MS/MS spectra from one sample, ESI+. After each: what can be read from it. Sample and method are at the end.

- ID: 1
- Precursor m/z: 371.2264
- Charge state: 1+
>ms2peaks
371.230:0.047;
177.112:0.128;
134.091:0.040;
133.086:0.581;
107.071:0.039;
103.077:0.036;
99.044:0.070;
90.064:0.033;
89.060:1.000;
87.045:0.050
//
Best structure, with high confidence: Octaethylene glycol, OCCOCCOCCOCCOCCOCCOCCOCCO (C16H34O9, [M+H]+). Class: Organooxygen compounds. It comes off at 2.1 min.
Fragment ions: 371.230 = C16H35O9+ (precursor) | 177.112 = C8H17O4+ (loss of C8H18O5) | 99.044 = C5H7O2+ | 89.060 = C4H9O2+ | 87.045 = C4H7O2+
Ranked candidates for C16H34O9 [M+H]+: 0.92 Octaethylene glycol, OCCOCCOCCOCCOCCOCCOCCOCCO | 0.08 not listed

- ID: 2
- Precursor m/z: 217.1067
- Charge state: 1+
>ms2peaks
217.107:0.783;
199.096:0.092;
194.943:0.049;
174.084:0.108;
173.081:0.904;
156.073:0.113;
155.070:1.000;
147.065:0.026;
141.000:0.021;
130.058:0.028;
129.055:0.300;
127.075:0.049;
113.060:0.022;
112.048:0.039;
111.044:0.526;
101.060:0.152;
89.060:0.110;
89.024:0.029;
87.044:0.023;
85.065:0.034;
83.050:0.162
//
The ion is C10H17O5+. May be an in-source fragment. It comes off at 2.1 min.
Fragment ions: 217.107 = C10H17O5+ (precursor) | 199.096 = C10H15O4+ (loss of H2O) | 173.081 = C8H13O4+ (loss of C2H4O) | 129.055 = C6H9O3+ (loss of C4H8O2) | 127.075 = C7H11O2+ (loss of C3H6O3) | 111.044 = C6H7O2+ (loss of C4H10O3) | 101.060 = C5H9O2+ (loss of C5H8O3) | 89.060 = C4H9O2+ (loss of C6H8O3) | 83.050 = C5H7O+ (loss of C5H10O4)

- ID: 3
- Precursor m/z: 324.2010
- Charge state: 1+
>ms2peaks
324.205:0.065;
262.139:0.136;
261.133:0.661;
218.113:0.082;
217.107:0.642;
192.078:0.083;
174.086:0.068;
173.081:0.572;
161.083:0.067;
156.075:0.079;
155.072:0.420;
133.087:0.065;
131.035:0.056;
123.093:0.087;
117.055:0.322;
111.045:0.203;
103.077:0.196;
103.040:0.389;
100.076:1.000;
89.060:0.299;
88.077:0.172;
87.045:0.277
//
The ion is C14H30NO7+. It comes off at 2.1 min.
Fragment ions: 324.205 = C14H30NO7+ (precursor) | 261.133 = C12H21O6+ (loss of C2H9NO) | 173.081 = C8H13O4+ (loss of C6H17NO3) | 161.083 = C7H13O4+ (loss of C7H17NO3) | 131.035 = C5H7O4+ (loss of C9H23NO3) | 117.055 = C5H9O3+ | 111.045 = C6H7O2+ | 103.077 = C5H11O2+ | 103.040 = C4H7O3+ | 89.060 = C4H9O2+ | 87.045 = C4H7O2+

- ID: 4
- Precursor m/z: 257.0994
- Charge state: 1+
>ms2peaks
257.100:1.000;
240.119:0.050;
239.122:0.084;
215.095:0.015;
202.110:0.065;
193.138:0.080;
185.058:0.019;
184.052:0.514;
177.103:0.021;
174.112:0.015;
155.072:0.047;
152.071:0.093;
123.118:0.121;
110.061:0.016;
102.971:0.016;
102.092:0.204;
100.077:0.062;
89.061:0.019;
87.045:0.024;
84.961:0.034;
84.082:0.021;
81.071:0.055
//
Likely formula C10H18O6 ([M+Na]+, ion C10H18NaO6+). This ion alone may not settle the call. It comes off at 2.1 min.
Fragment ions: 257.100 = C10H18NaO6+ (precursor) | 87.045 = C4H7O2+ (loss of C6H11NaO4) | 81.071 = C6H9+ (loss of C4H9NaO6)

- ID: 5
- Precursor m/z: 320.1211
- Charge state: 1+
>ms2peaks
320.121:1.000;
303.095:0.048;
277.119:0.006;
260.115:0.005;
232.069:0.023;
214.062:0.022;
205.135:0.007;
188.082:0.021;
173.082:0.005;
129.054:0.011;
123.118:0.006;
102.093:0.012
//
Likely formula C13H19N3O5 ([M+Na]+, ion C13H19N3NaO5+). It comes off at 2.2 min.
Fragment ions: 320.121 = C13H19N3NaO5+ (precursor) | 303.095 = C13H16N2NaO5+ (loss of NH3) | 277.119 = C12H18N2NaO4+ (loss of HNCO) | 232.069 = C9H11N3NaO3+ (loss of C4H8O2) | 205.135 = C12H17N2O+ (loss of CH2NNaO4) | 173.082 = C8H13O4+ (loss of C5H6N3NaO) | 123.118 = C9H15+ (loss of C4H4N3NaO5) | 102.093 = C5H12NO+

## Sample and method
Organism: Homo sapiens
MS platform: Q Exactive
Preparation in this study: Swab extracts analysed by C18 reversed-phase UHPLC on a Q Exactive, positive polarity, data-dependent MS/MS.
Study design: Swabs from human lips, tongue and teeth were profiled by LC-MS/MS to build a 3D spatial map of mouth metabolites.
Material: mouth swab
Method: C18 RP-UHPLC, Q Exactive, positive mode
Title: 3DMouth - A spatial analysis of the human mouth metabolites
Keywords: Human, Swab, Mouth, Teeth
